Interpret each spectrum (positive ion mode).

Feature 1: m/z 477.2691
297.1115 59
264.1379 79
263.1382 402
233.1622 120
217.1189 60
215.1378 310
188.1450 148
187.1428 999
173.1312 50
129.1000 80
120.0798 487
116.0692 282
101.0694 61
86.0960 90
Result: Ion C24H37N4O6+, likely [M+H]+ of C24H36N4O6; structure open. Likely class: Polypeptides. (p = 0.93). Retention 3.8 min.
Fragment ions: 86.0960 = C5H12N+; 101.0694 = C4H9N2O+; 116.0692 = C5H10NO2+; 120.0798 = C8H10N+; 129.1000 = C6H13N2O+; 173.1312 = C13H17+; 187.1428 = C9H19N2O2+; 215.1378 = C10H19N2O3+; 233.1622 = C14H21N2O+; 263.1382 = C14H19N2O3+
Chance of each structure for C24H36N4O6 [M+H]+: 0.13 CCC(C)C(NC(=O)C(N)C(C)O)C(=O)NC(Cc1ccccc1)C(=O)N1CCCC1C(=O)O (in silico); 0.08 CC(C)CC(NC(=O)C(N)C(C)O)C(=O)NC(Cc1ccccc1)C(=O)N1CCCC1C(=O)O (in silico); 0.79 not listed

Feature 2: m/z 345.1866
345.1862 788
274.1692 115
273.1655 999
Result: Ion C15H30NaO7+, likely [M+Na]+ of C15H30O7; structure open. (p = 0.98). Retention 3.9 min.
Chance of each structure for C15H30O7 [M+Na]+: 0.22 CC(O)COC(C)COC(C)COC(C)COCCC(=O)O; 0.12 CC(O)COC(C)COC(C)COC(C)COC(C)C(=O)O (in silico); 0.07 CCCCOCCOCCOCCOCCOCCC(=O)O; 0.59 not listed

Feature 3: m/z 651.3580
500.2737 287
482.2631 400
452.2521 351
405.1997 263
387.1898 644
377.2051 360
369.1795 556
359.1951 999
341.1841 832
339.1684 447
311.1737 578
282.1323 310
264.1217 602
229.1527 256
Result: Ion C32H51N4O10+, likely [M+H]+ of C32H50N4O10; structure open. Likely class: Carboxylic acids and derivatives. (p = 0.94). Retention 3.9 min.
Fragment ions: 229.1527 = C11H21N2O3+; 264.1217 = C14H18NO4+; 282.1323 = C14H20NO5+; 311.1737 = C19H23N2O2+; 339.1684 = C20H23N2O3+; 341.1841 = C20H25N2O3+; 359.1951 = C20H27N2O4+; 369.1795 = C21H25N2O4+; 377.2051 = C20H29N2O5+; 387.1898 = C21H27N2O5+; 405.1997 = C21H29N2O6+; 500.2737 = C27H38N3O6+
Chance of each structure for C32H50N4O10 [M+H]+: 0.18 CC(C)CC(NC(=O)C(Cc1ccccc1)NCC(=O)C(O)C(O)C(O)CO)C(=O)NC(CC(C)C)C(=O)N1CCCC1C(=O)O (in silico); 0.82 not listed

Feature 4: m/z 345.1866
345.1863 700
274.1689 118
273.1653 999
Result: Ion C15H30NaO7+, likely [M+Na]+ of C15H30O7; structure open. (p = 0.98). Retention 3.9 min.
Fragment ions: 273.1653 = C12H26NaO5+ loss of C3H4O2; 345.1863 = precursor
Chance of each structure for C15H30O7 [M+Na]+: 0.22 CC(O)COC(C)COC(C)COC(C)COCCC(=O)O; 0.12 CC(O)COC(C)COC(C)COC(C)COC(C)C(=O)O (in silico); 0.07 CCCCOCCOCCOCCOCCOCCC(=O)O; 0.59 not listed

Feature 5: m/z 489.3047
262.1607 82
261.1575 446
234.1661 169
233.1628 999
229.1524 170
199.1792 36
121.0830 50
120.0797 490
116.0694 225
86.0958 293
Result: Ion formula C26H41N4O5+; adduct and structure open. Likely class: Polypeptides. (p = 1.00). Retention 3.9 min.
Fragment ions: 86.0958 = C5H12N+; 116.0694 = C5H10NO2+; 120.0797 = C8H10N+; 229.1524 = C11H21N2O3+; 233.1628 = C14H21N2O+; 261.1575 = C15H21N2O2+

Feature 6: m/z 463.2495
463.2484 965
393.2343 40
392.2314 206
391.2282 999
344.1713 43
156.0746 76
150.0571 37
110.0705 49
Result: No annotation. Retention 4.0 min.

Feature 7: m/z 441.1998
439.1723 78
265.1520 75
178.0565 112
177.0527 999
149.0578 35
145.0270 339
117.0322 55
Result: Tentative: Diferuloyl putrescine (C24H28N2O6, [M+H]+), COc1cc(C=CC(=O)NCCCCNC(=O)C=Cc2ccc(O)c(OC)c2)ccc1O, or a close isomer. Compound class: Benzenoids > Phenols. Retention 4.3 min.
Fragment ions: 117.0322 = C8H5O+; 145.0270 = C9H5O2+; 149.0578 = C9H9O2+; 177.0527 = C10H9O3+; 265.1520 = C14H21N2O3+

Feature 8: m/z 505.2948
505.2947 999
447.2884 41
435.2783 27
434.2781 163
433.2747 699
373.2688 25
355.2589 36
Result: Unassigned. Retention 4.8 min.

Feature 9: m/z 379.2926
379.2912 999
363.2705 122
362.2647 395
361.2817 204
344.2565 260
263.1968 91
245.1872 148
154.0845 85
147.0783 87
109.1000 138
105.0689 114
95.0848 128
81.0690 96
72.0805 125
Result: Ion formula C22H39N2O3+; adduct and structure open. (p = 0.94). Retention 4.9 min.
Fragment ions: 72.0805 = C4H10N+; 81.0690 = C6H9+; 95.0848 = C7H11+; 105.0689 = C8H9+; 109.1000 = C8H13+; 147.0783 = C10H11O+; 154.0845 = C8H12NO2+; 245.1872 = C17H25O+; 263.1968 = C17H27O2+; 344.2565 = C22H34NO2+ loss of H2O + NH3; 361.2817 = C22H37N2O2+ loss of H2O; 362.2647 = C22H36NO3+ loss of NH3; 379.2912 = precursor

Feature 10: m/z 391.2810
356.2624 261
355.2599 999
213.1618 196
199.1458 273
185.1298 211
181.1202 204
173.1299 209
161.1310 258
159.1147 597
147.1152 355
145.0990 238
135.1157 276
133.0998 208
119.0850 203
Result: Ion C24H39O4+, likely [M+H]+ of C24H38O4; structure open. Likely class: Steroids and steroid derivatives. (p = 0.80). Retention 4.9 min.
Fragment ions: 119.0850 = C9H11+; 133.0998 = C10H13+; 135.1157 = C10H15+; 145.0990 = C11H13+; 147.1152 = C11H15+; 159.1147 = C12H15+; 161.1310 = C12H17+; 173.1299 = C13H17+; 181.1202 = C11H17O2+; 185.1298 = C14H17+; 199.1458 = C15H19+; 213.1618 = C16H21+; 355.2599 = C24H35O2+ loss of 2 H2O
Chance of each structure: 0.16 CC(CCC(=O)O)C1CCC2C3CC(=O)C4CC(O)CCC4(C)C3CCC12C as [M+H]+; 0.06 3beta,7beta-Dihydroxychol-5-en-24-oic Acid, CC(CCC(=O)O)C1CCC2C3C(O)C=C4CC(O)CCC4(C)C3CCC12C as [M+H]+; 0.04 Muricholic acid, CC(CCC(=O)O)C1CCC2C3C(O)C(O)C4CC(O)CCC4(C)C3CCC12C as [M+H-H2O]+; 0.04 12alpha-hydroxy-3-oxo-5beta-cholan-24-oate, CC(CCC(=O)O)C1CCC2C3CCC4CC(=O)CCC4(C)C3CC(O)C12C as [M+H]+; 0.70 not listed

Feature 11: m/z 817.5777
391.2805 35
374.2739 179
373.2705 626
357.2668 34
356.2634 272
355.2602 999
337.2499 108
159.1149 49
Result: Ion formula C48H81O10+; adduct and structure open. Likely class: Steroids and steroid derivatives. (p = 1.00). Retention 4.9 min.
Fragment ions: 159.1149 = C12H15+; 337.2499 = C24H33O+; 355.2602 = C24H35O2+; 373.2705 = C24H37O3+
Chance of each structure for C24H40O5 [2M+H]+: 0.30 cholic acid, CC(CCC(=O)O)C1CCC2C3C(O)CC4CC(O)CCC4(C)C3CC(O)C12C; 0.70 not listed

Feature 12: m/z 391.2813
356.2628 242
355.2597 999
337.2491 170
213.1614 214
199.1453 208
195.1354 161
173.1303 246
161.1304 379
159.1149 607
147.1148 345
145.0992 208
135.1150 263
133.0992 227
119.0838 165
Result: Ion C24H39O4+, likely [M+H]+ of C24H38O4; structure open. Likely class: Steroids and steroid derivatives. (p = 0.81). Retention 4.9 min.
Fragment ions: 119.0838 = C9H11+; 133.0992 = C10H13+; 135.1150 = C10H15+; 145.0992 = C11H13+; 147.1148 = C11H15+; 159.1149 = C12H15+; 161.1304 = C12H17+; 173.1303 = C13H17+; 195.1354 = C12H19O2+; 199.1453 = C15H19+; 213.1614 = C16H21+; 337.2491 = C24H33O+ loss of 3 H2O; 355.2597 = C24H35O2+ loss of 2 H2O
Chance of each structure: 0.16 CC(CCC(=O)O)C1CCC2C3CC(=O)C4CC(O)CCC4(C)C3CCC12C as [M+H]+; 0.06 3beta,7beta-Dihydroxychol-5-en-24-oic Acid, CC(CCC(=O)O)C1CCC2C3C(O)C=C4CC(O)CCC4(C)C3CCC12C as [M+H]+; 0.04 Muricholic acid, CC(CCC(=O)O)C1CCC2C3C(O)C(O)C4CC(O)CCC4(C)C3CCC12C as [M+H-H2O]+; 0.04 12alpha-hydroxy-3-oxo-5beta-cholan-24-oate, CC(CCC(=O)O)C1CCC2C3CCC4CC(=O)CCC4(C)C3CC(O)C12C as [M+H]+; 0.70 not listed

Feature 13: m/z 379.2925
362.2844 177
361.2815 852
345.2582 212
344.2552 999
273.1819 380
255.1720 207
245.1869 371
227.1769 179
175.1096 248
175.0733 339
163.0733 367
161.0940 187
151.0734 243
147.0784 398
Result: Ion C22H39N2O3+, likely [M+H]+ of C22H38N2O3; structure open. (p = 0.77). Retention 4.9 min.
Fragment ions: 147.0784 = C10H11O+; 151.0734 = C9H11O2+; 161.0940 = C11H13O+; 163.0733 = C10H11O2+; 175.0733 = C11H11O2+; 175.1096 = C12H15O+; 245.1869 = C17H25O+; 344.2552 = C22H34NO2+ loss of H2O + NH3; 361.2815 = C22H37N2O2+ loss of H2O

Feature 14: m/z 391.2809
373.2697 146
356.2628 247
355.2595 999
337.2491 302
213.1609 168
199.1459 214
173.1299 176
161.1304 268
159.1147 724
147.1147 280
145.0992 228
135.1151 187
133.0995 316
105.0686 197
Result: Ion C24H39O4+, likely [M+H]+ of C24H38O4; structure open. Likely class: Steroids and steroid derivatives. (p = 0.81). Retention 5.1 min.
Fragment ions: 105.0686 = C8H9+; 133.0995 = C10H13+; 135.1151 = C10H15+; 145.0992 = C11H13+; 147.1147 = C11H15+; 159.1147 = C12H15+; 161.1304 = C12H17+; 173.1299 = C13H17+; 199.1459 = C15H19+; 213.1609 = C16H21+; 337.2491 = C24H33O+ loss of 3 H2O; 355.2595 = C24H35O2+ loss of 2 H2O; 373.2697 = C24H37O3+ loss of H2O
Chance of each structure: 0.16 CC(CCC(=O)O)C1CCC2C3CC(=O)C4CC(O)CCC4(C)C3CCC12C as [M+H]+; 0.06 3beta,7beta-Dihydroxychol-5-en-24-oic Acid, CC(CCC(=O)O)C1CCC2C3C(O)C=C4CC(O)CCC4(C)C3CCC12C as [M+H]+; 0.04 Muricholic acid, CC(CCC(=O)O)C1CCC2C3C(O)C(O)C4CC(O)CCC4(C)C3CCC12C as [M+H-H2O]+; 0.04 12alpha-hydroxy-3-oxo-5beta-cholan-24-oate, CC(CCC(=O)O)C1CCC2C3CCC4CC(=O)CCC4(C)C3CC(O)C12C as [M+H]+; 0.70 not listed

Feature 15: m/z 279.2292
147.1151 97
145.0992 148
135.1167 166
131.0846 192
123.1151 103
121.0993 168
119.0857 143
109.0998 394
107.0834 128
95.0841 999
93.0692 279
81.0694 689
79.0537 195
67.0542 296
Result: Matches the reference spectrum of FA 18:3: C18H30O2, ion [M+H]+. Class: fatty acid. Retention 5.1 min.
Fragment ions: 67.0542 = C5H7+; 79.0537 = C6H7+; 81.0694 = C6H9+; 93.0692 = C7H9+; 95.0841 = C7H11+; 107.0834 = C8H11+; 109.0998 = C8H13+; 119.0857 = C9H11+; 121.0993 = C9H13+; 123.1151 = C9H15+; 131.0846 = C10H11+; 135.1167 = C10H15+; 145.0992 = C11H13+; 147.1151 = C11H15+

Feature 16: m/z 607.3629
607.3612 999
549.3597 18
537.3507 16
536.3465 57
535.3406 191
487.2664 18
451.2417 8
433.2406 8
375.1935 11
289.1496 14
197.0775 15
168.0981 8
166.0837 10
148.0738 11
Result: No confident match or formula. Retention 5.2 min.

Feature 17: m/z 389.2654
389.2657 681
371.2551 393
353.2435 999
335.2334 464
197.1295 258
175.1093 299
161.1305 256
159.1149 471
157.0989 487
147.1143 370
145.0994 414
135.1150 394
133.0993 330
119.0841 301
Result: Ion formula C24H37O4+; adduct and structure open. Likely class: Steroids and steroid derivatives. (p = 1.00). Retention 5.3 min.
Fragment ions: 119.0841 = C9H11+; 133.0993 = C10H13+; 135.1150 = C10H15+; 145.0994 = C11H13+; 157.0989 = C12H13+; 159.1149 = C12H15+; 161.1305 = C12H17+; 175.1093 = C12H15O+; 197.1295 = C15H17+; 335.2334 = C24H31O+ loss of 3 H2O; 353.2435 = C24H33O2+ loss of 2 H2O; 371.2551 = C24H35O3+ loss of H2O; 389.2657 = precursor
Chance of each structure: 0.30 CC(CCC(=O)O)C1CCC2C3C(=O)C(O)C4CC(O)CCC4(C)C3CCC12C as [M+H-H2O]+; 0.07 9(11),(5beta)-Cholenic acid-3alpha-ol-12-one, CC(CCC(=O)O)C1CCC2C3CCC4CC(O)CCC4(C)C3=CC(=O)C12C as [M+H]+; 0.05 3beta-Hydroxy-11-oxo-5beta-chol-8-en-24-oic Acid, CC(CCC(=O)O)C1CCC2C3=C(C(=O)CC21C)C1(C)CCC(O)CC1CC3 as [M+H]+; 0.04 3,6-Diketocholanic acid, CC(CCC(=O)O)C1CCC2C3CC(=O)C4CC(=O)CCC4(C)C3CCC12C as [M+H]+; 0.54 not listed

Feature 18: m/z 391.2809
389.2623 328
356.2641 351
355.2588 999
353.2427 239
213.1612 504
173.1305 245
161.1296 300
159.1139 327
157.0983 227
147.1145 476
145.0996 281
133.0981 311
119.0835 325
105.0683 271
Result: Ion formula C24H39O4+; adduct and structure open. Likely class: Steroids and steroid derivatives. (p = 1.00). Retention 5.3 min.
Fragment ions: 105.0683 = C8H9+; 119.0835 = C9H11+; 145.0996 = C11H13+; 147.1145 = C11H15+; 173.1305 = C13H17+; 213.1612 = C16H21+; 355.2588 = C24H35O2+ loss of 2 H2O

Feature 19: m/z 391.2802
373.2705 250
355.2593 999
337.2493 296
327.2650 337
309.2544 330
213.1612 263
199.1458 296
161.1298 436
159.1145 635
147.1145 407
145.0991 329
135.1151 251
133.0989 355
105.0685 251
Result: Ion formula C24H39O4+; adduct and structure open. Likely class: Steroids and steroid derivatives. Possibly formed in the source. (p = 1.00). Retention 5.6 min.
Fragment ions: 105.0685 = C8H9+; 135.1151 = C10H15+; 145.0991 = C11H13+; 147.1145 = C11H15+; 159.1145 = C12H15+; 199.1458 = C15H19+; 213.1612 = C16H21+; 309.2544 = C23H33+ loss of CH6O4; 327.2650 = C23H35O+ loss of CH2O2 + H2O; 337.2493 = C24H33O+ loss of 3 H2O; 355.2593 = C24H35O2+ loss of 2 H2O; 373.2705 = C24H37O3+ loss of H2O

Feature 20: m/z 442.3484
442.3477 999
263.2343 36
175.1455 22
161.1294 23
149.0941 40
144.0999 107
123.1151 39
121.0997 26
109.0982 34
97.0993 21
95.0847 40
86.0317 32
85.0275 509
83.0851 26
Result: Fragments are those of a acylcarnitine. Mass fits CAR 18:1;O, C25H47NO5, as [M+H]+. Retention 5.6 min.
Fragment ions: 83.0851 = C6H11+; 85.0275 = C4H5O2+; 95.0847 = C7H11+; 97.0993 = C7H13+; 121.0997 = C9H13+; 123.1151 = C9H15+; 144.0999 = C7H14NO2+; 149.0941 = C10H13O+; 175.1455 = C13H19+; 263.2343 = C18H31O+; 442.3477 = precursor

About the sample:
Organism: Mus musculus
Acquired on: maXis
Preparation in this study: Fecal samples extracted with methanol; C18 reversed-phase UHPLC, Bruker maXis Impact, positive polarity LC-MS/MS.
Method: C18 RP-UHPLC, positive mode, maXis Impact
Extract: methanol
Material: feces
Data set: SEED Mouse Fecal
